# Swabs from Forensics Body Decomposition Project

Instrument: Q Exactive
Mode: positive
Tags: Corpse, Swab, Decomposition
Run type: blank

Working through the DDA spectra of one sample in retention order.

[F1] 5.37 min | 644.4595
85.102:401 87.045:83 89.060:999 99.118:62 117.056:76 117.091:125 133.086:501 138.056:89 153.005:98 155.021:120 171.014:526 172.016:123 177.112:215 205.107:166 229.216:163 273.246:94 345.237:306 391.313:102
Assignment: C31H66NO12+; most likely C31H62O12 as [M+NH4]+. No structure assigned.
Ranked candidates for C31H62O12 [M+NH4]+: CCCCCCCCCCOCCOCCOCCOCCOCCOCCOCCOCCOCCOCCC(=O)O, p=25% | CCCCCCCCCCOCCOCCOCCOCCOCCOCCOCCOCCOCCOCCOC=O (in silico), p=4% | none of these, p=71%
Assigned peaks: m/z 85.102 C6H13+ | m/z 89.060 C4H9O2+ | m/z 99.118 C7H15+ | m/z 117.091 C6H13O2+ | m/z 133.086 C6H13O3+ | m/z 155.021 C6H5NO4+• | m/z 171.014 C3H7O8+ | m/z 177.112 C8H17O4+ | m/z 205.107 C9H17O5+ | m/z 229.216 C14H29O2+

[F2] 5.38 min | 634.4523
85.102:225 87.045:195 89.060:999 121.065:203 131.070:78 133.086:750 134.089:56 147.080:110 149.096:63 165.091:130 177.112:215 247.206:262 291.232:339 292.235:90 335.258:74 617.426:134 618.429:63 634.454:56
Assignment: Nonoxynol-9, C33H60O10, [M+NH4]+, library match (level 2). SMILES CCCCCCCCCc1ccc(OCCOCCOCCOCCOCCOCCOCCOCCOCCO)cc1.
Assigned peaks: m/z 85.102 C6H13+ from *CCCCCC | m/z 87.045 C4H7O2+ | m/z 89.060 C4H9O2+ from *CCOCCO | m/z 121.065 C8H9O+ | m/z 131.070 C6H11O3+ | m/z 133.086 C6H13O3+ from *CCOCCOCCO | m/z 147.080 C10H11O+ | m/z 149.096 C10H13O+ | m/z 165.091 C10H13O2+ | m/z 177.112 C8H17O4+ from *CCOCCOCCOCCO | m/z 247.206 C17H27O+ from *CCOc1ccc(CCCCCCCCC)cc1 | m/z 291.232 C19H31O2+ from *CCOCCOc1ccc(CCCCCCCCC)cc1 | m/z 335.258 C21H35O3+ from *CCOCCOCCOc1ccc(CCCCCCCCC)cc1 | m/z 617.426 C33H61O10+ | m/z 634.454 C33H64NO10+ (precursor)

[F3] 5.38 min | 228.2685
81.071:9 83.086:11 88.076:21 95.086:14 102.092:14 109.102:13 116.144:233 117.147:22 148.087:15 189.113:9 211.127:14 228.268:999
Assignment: Ion formula C15H34N+; adduct and structure open.
Assigned peaks: m/z 83.086 C6H11+ | m/z 116.144 C7H18N+ | m/z 228.268 C15H34N+ (precursor)

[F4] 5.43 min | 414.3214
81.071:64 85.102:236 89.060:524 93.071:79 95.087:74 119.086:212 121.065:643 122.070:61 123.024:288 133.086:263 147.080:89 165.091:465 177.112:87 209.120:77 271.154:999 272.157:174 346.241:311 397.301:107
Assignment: C23H44NO5+; most likely C23H40O5 as [M+NH4]+. No structure assigned.
Ranked candidates for C23H40O5 [M+NH4]+: CCCCCCC(C)(C)c1ccc(OCCOCCOCCOCCO)cc1, p=30% | none of these, p=70%
Assigned peaks: m/z 85.102 C6H13+ | m/z 119.086 C9H11+ | m/z 121.065 C8H9O+ | m/z 147.080 C10H11O+ | m/z 165.091 C10H13O2+ | m/z 271.154 C14H23O5+

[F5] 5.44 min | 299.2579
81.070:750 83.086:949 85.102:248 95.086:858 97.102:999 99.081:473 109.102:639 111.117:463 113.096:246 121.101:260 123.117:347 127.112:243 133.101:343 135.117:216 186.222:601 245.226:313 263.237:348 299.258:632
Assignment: Ion formula C18H35O3+; adduct and structure open.
Assigned peaks: m/z 81.070 C6H9+ | m/z 83.086 C6H11+ | m/z 85.102 C6H13+ | m/z 95.086 C7H11+ | m/z 97.102 C7H13+ | m/z 99.081 C6H11O+ | m/z 109.102 C8H13+ | m/z 111.117 C8H15+ | m/z 113.096 C7H13O+ | m/z 121.101 C9H13+ | m/z 123.117 C9H15+ | m/z 127.112 C8H15O+ | m/z 133.101 C10H13+ | m/z 135.117 C10H15+ | m/z 245.226 C18H29+ | m/z 263.237 C18H31O+ | m/z 299.258 C18H35O3+ (precursor)

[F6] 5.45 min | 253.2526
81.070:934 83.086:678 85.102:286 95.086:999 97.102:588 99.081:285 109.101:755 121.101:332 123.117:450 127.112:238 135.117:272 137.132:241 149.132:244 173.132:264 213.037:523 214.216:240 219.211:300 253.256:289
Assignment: Ion formula C17H33O+; adduct and structure open.
Assigned peaks: m/z 81.070 C6H9+ | m/z 83.086 C6H11+ | m/z 85.102 C6H13+ | m/z 95.086 C7H11+ | m/z 97.102 C7H13+ | m/z 99.081 C6H11O+ | m/z 109.101 C8H13+ | m/z 121.101 C9H13+ | m/z 123.117 C9H15+ | m/z 127.112 C8H15O+ | m/z 135.117 C10H15+ | m/z 137.132 C10H17+ | m/z 219.211 C16H27+

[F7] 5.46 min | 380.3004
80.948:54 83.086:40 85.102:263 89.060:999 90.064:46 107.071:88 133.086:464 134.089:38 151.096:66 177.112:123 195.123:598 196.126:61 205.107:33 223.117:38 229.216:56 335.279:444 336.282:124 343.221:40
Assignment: C19H42NO6+; most likely C19H38O6 as [M+NH4]+. No structure assigned. Likely class: Carboxylic acids and derivatives.
Ranked candidates for C19H38O6 [M+NH4]+: CCCCCCCCCCOCCOCCOCCOCCOC=O (in silico), p=18% | none of these, p=82%
Assigned peaks: m/z 83.086 C6H11+ | m/z 85.102 C6H13+ | m/z 89.060 C4H9O2+ | m/z 107.071 C4H11O3+ | m/z 133.086 C6H13O3+ | m/z 151.096 C6H15O4+ | m/z 177.112 C8H17O4+ | m/z 195.123 C8H19O5+ | m/z 229.216 C14H29O2+ | m/z 335.279 C18H39O5+

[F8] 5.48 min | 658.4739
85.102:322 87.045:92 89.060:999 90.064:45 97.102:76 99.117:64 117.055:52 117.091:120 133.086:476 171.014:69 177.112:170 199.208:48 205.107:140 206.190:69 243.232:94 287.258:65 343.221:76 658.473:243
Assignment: C32H68NO12+; most likely C32H64O12 as [M+NH4]+. No structure assigned.
Ranked candidates for C32H64O12 [M+NH4]+: CCCCCCCCCCCC(=O)OCCOCCOCCOCCOCCOCCOCCOCCOCCOCCO, p=6% | CCCCCCCCCCOCCOCCOCCOCCOCCOCCOCCOCCOCCOCCOC(C)=O, p=5% | CCCCCCCCCCCCOCCOCCOCCOCCOCCOCCOCCOCCOCCOCC(=O)O, p=4% | CCCCCCCCCCCOCCOCCOCCOCCOCCOCCOCCOCCOCCOCCC(=O)O (in silico), p=3% | none of these, p=82%
Assigned peaks: m/z 85.102 C6H13+ | m/z 87.045 C4H7O2+ | m/z 89.060 C4H9O2+ | m/z 97.102 C7H13+ | m/z 99.117 C7H15+ | m/z 117.055 C5H9O3+ | m/z 117.091 C6H13O2+ | m/z 133.086 C6H13O3+ | m/z 171.014 C3H7O8+ | m/z 177.112 C8H17O4+ | m/z 205.107 C9H17O5+ | m/z 206.190 C14H24N+ | m/z 243.232 C15H31O2+ | m/z 287.258 C17H35O3+ | m/z 658.473 C32H68NO12+ (precursor)

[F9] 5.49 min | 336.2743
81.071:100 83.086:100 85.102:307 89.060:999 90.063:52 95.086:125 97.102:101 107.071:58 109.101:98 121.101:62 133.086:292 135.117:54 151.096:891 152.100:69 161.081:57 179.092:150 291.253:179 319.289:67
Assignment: C17H38NO5+; most likely C17H34O5 as [M+NH4]+. No structure assigned.
Assigned peaks: m/z 81.071 C6H9+ | m/z 83.086 C6H11+ | m/z 85.102 C6H13+ | m/z 95.086 C7H11+ | m/z 97.102 C7H13+ | m/z 107.071 C4H11O3+ | m/z 109.101 C8H13+ | m/z 121.101 C9H13+ | m/z 135.117 C10H15+ | m/z 151.096 C6H15O4+ | m/z 161.081 C7H13O4+ | m/z 179.092 C7H15O5+ | m/z 291.253 C16H35O4+

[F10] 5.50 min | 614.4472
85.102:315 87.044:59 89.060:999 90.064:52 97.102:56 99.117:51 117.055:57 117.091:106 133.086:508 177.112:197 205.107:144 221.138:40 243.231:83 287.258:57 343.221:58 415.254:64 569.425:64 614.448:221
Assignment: C30H64NO11+; most likely C30H60O11 as [M+NH4]+. No structure assigned. Likely class: Carboxylic acids and derivatives.
Ranked candidates for C30H60O11 [M+NH4]+: CCCCCCCCCCCOCCOCCOCCOCCOCCOCCOCCOCCOCCC(=O)O (in silico), p=11% | CCCCCCCCCCCC(=O)OCCOCCOCCOCCOCCOCCOCCOCCOCCO, p=6% | CCCCCCCCCCCOCCOCCOCCOCCOCCOCCOCCOCCOCC(=O)OC (in silico), p=6% | none of these, p=77%
Assigned peaks: m/z 85.102 C6H13+ | m/z 87.044 C4H7O2+ | m/z 89.060 C4H9O2+ | m/z 97.102 C7H13+ | m/z 99.117 C7H15+ | m/z 117.055 C5H9O3+ | m/z 117.091 C6H13O2+ | m/z 133.086 C6H13O3+ | m/z 177.112 C8H17O4+ | m/z 205.107 C9H17O5+ | m/z 287.258 C17H35O3+ | m/z 415.254 C18H39O10+ | m/z 569.425 C29H61O10+ | m/z 614.448 C30H64NO11+ (precursor)

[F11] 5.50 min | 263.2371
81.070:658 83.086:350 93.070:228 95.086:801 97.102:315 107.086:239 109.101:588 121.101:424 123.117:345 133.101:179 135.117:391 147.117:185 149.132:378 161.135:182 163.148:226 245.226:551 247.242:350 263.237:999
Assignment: Ion formula C18H31O+; adduct and structure open.
Assigned peaks: m/z 81.070 C6H9+ | m/z 83.086 C6H11+ | m/z 93.070 C7H9+ | m/z 95.086 C7H11+ | m/z 97.102 C7H13+ | m/z 107.086 C8H11+ | m/z 109.101 C8H13+ | m/z 121.101 C9H13+ | m/z 123.117 C9H15+ | m/z 133.101 C10H13+ | m/z 135.117 C10H15+ | m/z 147.117 C11H15+ | m/z 149.132 C11H17+ | m/z 163.148 C12H19+ | m/z 245.226 C18H29+ | m/z 263.237 C18H31O+ (precursor)

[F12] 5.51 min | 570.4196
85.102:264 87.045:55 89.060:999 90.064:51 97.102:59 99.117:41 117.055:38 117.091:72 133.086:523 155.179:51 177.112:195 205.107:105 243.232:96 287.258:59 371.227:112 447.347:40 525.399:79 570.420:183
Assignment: C28H60NO10+; most likely C28H56O10 as [M+NH4]+. No structure assigned.
Assigned peaks: m/z 85.102 C6H13+ | m/z 87.045 C4H7O2+ | m/z 89.060 C4H9O2+ | m/z 97.102 C7H13+ | m/z 99.117 C7H15+ | m/z 117.091 C6H13O2+ | m/z 133.086 C6H13O3+ | m/z 155.179 C11H23+ | m/z 177.112 C8H17O4+ | m/z 205.107 C9H17O5+ | m/z 243.232 C15H31O2+ | m/z 287.258 C17H35O3+ | m/z 371.227 C16H35O9+ | m/z 525.399 C27H57O9+ | m/z 570.420 C28H60NO10+ (precursor)

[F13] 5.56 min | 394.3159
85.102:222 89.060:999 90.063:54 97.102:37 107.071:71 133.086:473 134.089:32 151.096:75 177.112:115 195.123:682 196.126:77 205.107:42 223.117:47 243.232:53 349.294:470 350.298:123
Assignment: C20H44NO6+; most likely C20H40O6 as [M+NH4]+. No structure assigned.
Ranked candidates for C20H40O6 [M+NH4]+: CCCCCCCCCCCOCCOCCOCCOCCOC=O (in silico), p=11% | CCCCCCCCC=COCCOCCOCCOCCOCCO (in silico), p=3% | none of these, p=86%
Assigned peaks: m/z 85.102 C6H13+ | m/z 89.060 C4H9O2+ | m/z 107.071 C4H11O3+ | m/z 133.086 C6H13O3+ | m/z 151.096 C6H15O4+ | m/z 177.112 C8H17O4+ | m/z 195.123 C8H19O5+ | m/z 205.107 C9H17O5+ | m/z 223.117 C9H19O6+ | m/z 243.232 C15H31O2+ | m/z 349.294 C19H41O5+

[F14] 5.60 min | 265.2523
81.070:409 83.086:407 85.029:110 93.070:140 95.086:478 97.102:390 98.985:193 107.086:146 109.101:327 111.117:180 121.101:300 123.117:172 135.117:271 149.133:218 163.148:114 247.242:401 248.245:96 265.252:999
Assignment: Ion formula C18H33O+; adduct and structure open.
Assigned peaks: m/z 81.070 C6H9+ | m/z 83.086 C6H11+ | m/z 93.070 C7H9+ | m/z 95.086 C7H11+ | m/z 97.102 C7H13+ | m/z 107.086 C8H11+ | m/z 109.101 C8H13+ | m/z 111.117 C8H15+ | m/z 121.101 C9H13+ | m/z 123.117 C9H15+ | m/z 135.117 C10H15+ | m/z 149.133 C11H17+ | m/z 163.148 C12H19+ | m/z 247.242 C18H31+ | m/z 265.252 C18H33O+ (precursor)

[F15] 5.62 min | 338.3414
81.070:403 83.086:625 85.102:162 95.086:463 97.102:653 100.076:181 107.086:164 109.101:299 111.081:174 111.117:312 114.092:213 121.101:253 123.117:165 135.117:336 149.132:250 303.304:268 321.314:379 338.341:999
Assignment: Ion formula C22H44NO+; adduct and structure open.
Assigned peaks: m/z 81.070 C6H9+ | m/z 83.086 C6H11+ | m/z 85.102 C6H13+ | m/z 95.086 C7H11+ | m/z 97.102 C7H13+ | m/z 100.076 C5H10NO+ | m/z 107.086 C8H11+ | m/z 109.101 C8H13+ | m/z 111.081 C7H11O+ | m/z 111.117 C8H15+ | m/z 114.092 C6H12NO+ | m/z 121.101 C9H13+ | m/z 123.117 C9H15+ | m/z 135.117 C10H15+ | m/z 149.132 C11H17+ | m/z 303.304 C22H39+ | m/z 338.341 C22H44NO+ (precursor)

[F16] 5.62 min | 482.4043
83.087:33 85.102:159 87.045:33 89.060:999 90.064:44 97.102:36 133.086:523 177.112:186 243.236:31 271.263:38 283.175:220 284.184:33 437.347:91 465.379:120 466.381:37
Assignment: C25H56NO7+; most likely C25H52O7 as [M+NH4]+. No structure assigned.
Ranked candidates for C25H52O7 [M+NH4]+: CCCCCCCCCCCCCOCCOCCOCCOCCOCCOCCO, p=30% | CC(C)CCCCCCCCCCOCCOCCOCCOCCOCCOCCO, p=12% | none of these, p=58%
Assigned peaks: m/z 85.102 C6H13+ | m/z 283.175 C12H27O7+ | m/z 437.347 C23H49O7+ | m/z 465.379 C25H53O7+

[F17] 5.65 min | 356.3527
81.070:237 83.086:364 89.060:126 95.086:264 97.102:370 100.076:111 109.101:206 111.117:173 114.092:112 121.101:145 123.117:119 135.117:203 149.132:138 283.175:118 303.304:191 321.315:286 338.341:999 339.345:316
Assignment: Ion formula C22H46NO2+; adduct and structure open.
Assigned peaks: m/z 81.070 C6H9+ | m/z 83.086 C6H11+ | m/z 95.086 C7H11+ | m/z 97.102 C7H13+ | m/z 100.076 C5H10NO+ | m/z 109.101 C8H13+ | m/z 111.117 C8H15+ | m/z 114.092 C6H12NO+ | m/z 121.101 C9H13+ | m/z 123.117 C9H15+ | m/z 135.117 C10H15+ | m/z 149.132 C11H17+ | m/z 303.304 C22H39+ | m/z 321.315 C22H41O+ | m/z 338.341 C22H44NO+

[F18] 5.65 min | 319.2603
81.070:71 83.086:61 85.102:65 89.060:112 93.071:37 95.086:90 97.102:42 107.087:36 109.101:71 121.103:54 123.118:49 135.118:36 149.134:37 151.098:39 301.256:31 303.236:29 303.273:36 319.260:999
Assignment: Ion formula C19H36NaO2+; adduct and structure open.
Assigned peaks: m/z 81.070 C6H9+ | m/z 83.086 C6H11+ | m/z 85.102 C6H13+ | m/z 95.086 C7H11+ | m/z 97.102 C7H13+ | m/z 109.101 C8H13+ | m/z 319.260 C19H36NaO2+ (precursor)

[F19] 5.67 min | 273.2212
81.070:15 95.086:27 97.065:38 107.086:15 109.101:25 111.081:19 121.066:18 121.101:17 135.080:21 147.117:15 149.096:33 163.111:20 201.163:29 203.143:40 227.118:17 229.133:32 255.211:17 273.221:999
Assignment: C19H29O+; most likely C19H28O as [M+H]+. No structure assigned.
Assigned peaks: m/z 81.070 C6H9+ | m/z 95.086 C7H11+ | m/z 97.065 C6H9O+ | m/z 107.086 C8H11+ | m/z 109.101 C8H13+ | m/z 111.081 C7H11O+ | m/z 121.101 C9H13+ | m/z 135.080 C9H11O+ | m/z 147.117 C11H15+ | m/z 149.096 C10H13O+ | m/z 163.111 C11H15O+ | m/z 201.163 C15H21+ | m/z 203.143 C14H19O+ | m/z 255.211 C19H27+ | m/z 273.221 C19H29O+ (precursor)

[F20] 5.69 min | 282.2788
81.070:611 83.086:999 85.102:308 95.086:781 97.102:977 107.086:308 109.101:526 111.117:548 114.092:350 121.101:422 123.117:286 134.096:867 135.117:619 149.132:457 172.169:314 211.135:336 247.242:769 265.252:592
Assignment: Ion formula C18H36NO+; adduct and structure open. Possibly formed in the source.
Assigned peaks: m/z 81.070 C6H9+ | m/z 83.086 C6H11+ | m/z 85.102 C6H13+ | m/z 95.086 C7H11+ | m/z 97.102 C7H13+ | m/z 107.086 C8H11+ | m/z 109.101 C8H13+ | m/z 111.117 C8H15+ | m/z 114.092 C6H12NO+ | m/z 121.101 C9H13+ | m/z 123.117 C9H15+ | m/z 135.117 C10H15+ | m/z 149.132 C11H17+ | m/z 172.169 C10H22NO+ | m/z 247.242 C18H31+ | m/z 265.252 C18H33O+

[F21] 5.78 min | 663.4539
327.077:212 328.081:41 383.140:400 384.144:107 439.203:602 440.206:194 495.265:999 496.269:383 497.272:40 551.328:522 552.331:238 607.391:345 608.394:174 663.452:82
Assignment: Tris(2,4-di-tert-butylphenyl)phosphate, C42H63O4P, [M+H]+, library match (level 2). SMILES CC(C)(C)c1ccc(OP(=O)(Oc2ccc(C(C)(C)C)cc2C(C)(C)C)Oc2ccc(C(C)(C)C)cc2C(C)(C)C)c(C(C)(C)C)c1.
Assigned peaks: m/z 327.077 C18H16O4P+ | m/z 383.140 C22H24O4P+ | m/z 439.203 C26H32O4P+ | m/z 495.265 C30H40O4P+ | m/z 551.328 C34H48O4P+ | m/z 607.391 C38H56O4P+ | m/z 663.452 C42H64O4P+ (precursor)

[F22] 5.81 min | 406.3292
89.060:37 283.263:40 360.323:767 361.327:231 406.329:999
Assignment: C23H45NNaO3+; most likely C23H45NO3 as [M+Na]+. No structure assigned. This ion alone may not settle the call.
Assigned peaks: m/z 283.263 C18H35O2+ | m/z 360.323 C22H43NNaO+ | m/z 406.329 C23H45NNaO3+ (precursor)

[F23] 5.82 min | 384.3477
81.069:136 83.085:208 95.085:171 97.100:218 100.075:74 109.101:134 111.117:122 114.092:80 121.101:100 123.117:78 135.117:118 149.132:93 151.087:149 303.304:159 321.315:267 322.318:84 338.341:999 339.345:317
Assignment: C23H46NO3+; most likely C23H45NO3 as [M+H]+. No structure assigned.
Assigned peaks: m/z 81.069 C6H9+ | m/z 83.085 C6H11+ | m/z 95.085 C7H11+ | m/z 109.101 C8H13+ | m/z 111.117 C8H15+ | m/z 114.092 C6H12NO+ | m/z 121.101 C9H13+ | m/z 123.117 C9H15+ | m/z 135.117 C10H15+ | m/z 149.132 C11H17+ | m/z 303.304 C22H39+ | m/z 321.315 C22H41O+ | m/z 338.341 C22H44NO+

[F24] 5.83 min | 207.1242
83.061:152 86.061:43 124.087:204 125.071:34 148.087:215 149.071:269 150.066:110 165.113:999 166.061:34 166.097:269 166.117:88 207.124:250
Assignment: C10H15N4O+; most likely C10H14N4O as [M+H]+. No structure assigned.
Assigned peaks: m/z 83.061 C4H7N2+ | m/z 86.061 C4H8NO+ | m/z 124.087 C6H10N3+ | m/z 148.087 C8H10N3+ | m/z 149.071 C8H9N2O+ | m/z 150.066 C7H8N3O+ | m/z 165.113 C8H13N4+ | m/z 166.097 C8H12N3O+ | m/z 207.124 C10H15N4O+ (precursor)

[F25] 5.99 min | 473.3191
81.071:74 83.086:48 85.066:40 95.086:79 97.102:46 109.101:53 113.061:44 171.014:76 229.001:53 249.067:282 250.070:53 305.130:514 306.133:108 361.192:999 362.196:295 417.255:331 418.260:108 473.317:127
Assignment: C29H46O3P+; most likely C29H45O3P as [M+H]+. No structure assigned.
Ranked candidates for C29H45O3P [M+H]+: CC(C)(C)c1ccc(OP(C)(=O)Oc2ccc(C(C)(C)C)cc2C(C)(C)C)c(C(C)(C)C)c1, p=25% | bis(2,4-ditert-butylphenyl) methyl phosphite, COP(Oc1ccc(C(C)(C)C)cc1C(C)(C)C)Oc1ccc(C(C)(C)C)cc1C(C)(C)C, p=14% | Cc1cc(C(C)(C)C)c(OP(O)Oc2ccc(C(C)(C)C)cc2C(C)(C)C)c(C(C)(C)C)c1, p=11% | none of these, p=50%
Assigned peaks: m/z 81.071 C6H9+ | m/z 83.086 C6H11+ | m/z 95.086 C7H11+ | m/z 97.102 C7H13+ | m/z 109.101 C8H13+ | m/z 249.067 C13H14O3P+ | m/z 305.130 C17H22O3P+ | m/z 361.192 C21H30O3P+ | m/z 417.255 C25H38O3P+ | m/z 473.317 C29H46O3P+ (precursor)

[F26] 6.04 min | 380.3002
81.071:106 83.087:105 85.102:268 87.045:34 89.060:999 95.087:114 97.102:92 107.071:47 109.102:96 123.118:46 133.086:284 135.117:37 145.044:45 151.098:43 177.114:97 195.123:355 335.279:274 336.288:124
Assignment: C19H42NO6+; most likely C19H38O6 as [M+NH4]+. No structure assigned.
Assigned peaks: m/z 83.087 C6H11+ | m/z 85.102 C6H13+ | m/z 89.060 C4H9O2+ | m/z 107.071 C4H11O3+ | m/z 133.086 C6H13O3+ | m/z 195.123 C8H19O5+ | m/z 335.279 C18H39O5+

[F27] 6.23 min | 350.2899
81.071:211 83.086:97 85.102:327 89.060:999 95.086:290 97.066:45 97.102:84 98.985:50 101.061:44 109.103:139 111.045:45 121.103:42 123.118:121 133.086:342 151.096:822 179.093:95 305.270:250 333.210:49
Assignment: C18H40NO5+; most likely C18H36O5 as [M+NH4]+. No structure assigned.
Ranked candidates for C18H36O5 [M+NH4]+: CCCCCCCCCCCOCCOCCOCCOC=O (in silico), p=15% | none of these, p=85%
Assigned peaks: m/z 83.086 C6H11+ | m/z 85.102 C6H13+ | m/z 95.086 C7H11+ | m/z 97.102 C7H13+ | m/z 101.061 C5H9O2+ | m/z 123.118 C9H15+ | m/z 151.096 C6H15O4+ | m/z 179.093 C7H15O5+ | m/z 305.270 C17H37O4+

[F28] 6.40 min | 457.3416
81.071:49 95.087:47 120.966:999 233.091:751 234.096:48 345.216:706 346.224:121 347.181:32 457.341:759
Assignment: Putatively Tris(2-ethylhexyl)phosphate (C24H51O4P, [M+Na]+): CCCCC(CC)COP(=O)(OCC(CC)CCCC)OCC(CC)CCCC A positional isomer or stereoisomer could give the same spectrum.
Assigned peaks: m/z 233.091 C8H19NaO4P+ | m/z 345.216 C16H35NaO4P+ | m/z 457.341 C24H51NaO4P+ (precursor)

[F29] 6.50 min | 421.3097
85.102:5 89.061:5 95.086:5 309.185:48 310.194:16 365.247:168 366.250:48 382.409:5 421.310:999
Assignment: Precursor ion composition C29H41O2+; no structure assigned.
Assigned peaks: m/z 309.185 C21H25O2+ | m/z 365.247 C25H33O2+ | m/z 421.310 C29H41O2+ (precursor)
